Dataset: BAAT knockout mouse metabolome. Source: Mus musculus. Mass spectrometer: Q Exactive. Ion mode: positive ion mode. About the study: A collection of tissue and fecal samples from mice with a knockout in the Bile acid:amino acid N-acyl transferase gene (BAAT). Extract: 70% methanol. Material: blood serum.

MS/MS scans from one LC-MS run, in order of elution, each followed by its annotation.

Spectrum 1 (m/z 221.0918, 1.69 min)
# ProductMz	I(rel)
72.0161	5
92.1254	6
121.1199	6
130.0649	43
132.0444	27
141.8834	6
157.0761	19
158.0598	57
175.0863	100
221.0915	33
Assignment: C11H13N2O3+; most likely C11H12N2O3 as [M+H]+. No structure assigned. Estimated probability 0.96.
Structure candidates for C11H12N2O3 [M+H]+, most likely first: 0.58 Oxindolylalanine, NC(CC1C(=O)Nc2ccccc21)C(=O)O; 0.04 O=C(O)C1CC2c3ccccc3NOC2N1; 0.04 2-(3-amino-2-oxo-3,4-dihydro-1H-quinolin-4-yl)acetic acid, NC1C(=O)Nc2ccccc2C1CC(=O)O; 0.03 O=C(O)C1CC2(O)c3ccccc3NC2N1; 0.31 none of these
Assigned peaks: 130.0649 = C9H8N+; 132.0444 = C8H6NO+; 157.0761 = C10H9N2+; 158.0598 = C10H8NO+; 175.0863 = C10H11N2O+; 221.0915 = C11H13N2O3+ precursor

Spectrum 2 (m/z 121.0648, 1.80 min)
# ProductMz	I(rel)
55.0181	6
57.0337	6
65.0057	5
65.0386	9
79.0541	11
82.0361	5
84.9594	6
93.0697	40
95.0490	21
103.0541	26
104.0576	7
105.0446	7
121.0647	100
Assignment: Composition C8H9O+; not identified further. Estimated probability 1.00.
Assigned peaks: 55.0181 = C3H3O+; 57.0337 = C3H5O+; 65.0386 = C5H5+; 79.0541 = C6H7+; 93.0697 = C7H9+; 95.0490 = C6H7O+; 103.0541 = C8H7+; 121.0647 = C8H9O+ precursor

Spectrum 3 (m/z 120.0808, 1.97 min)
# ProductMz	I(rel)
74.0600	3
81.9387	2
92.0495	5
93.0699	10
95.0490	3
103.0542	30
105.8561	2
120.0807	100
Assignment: Composition C8H10N+; not identified further. Estimated probability 1.00.
Assigned peaks: 92.0495 = C6H6N+; 93.0699 = C7H9+; 103.0542 = C8H7+; 120.0807 = C8H10N+ precursor
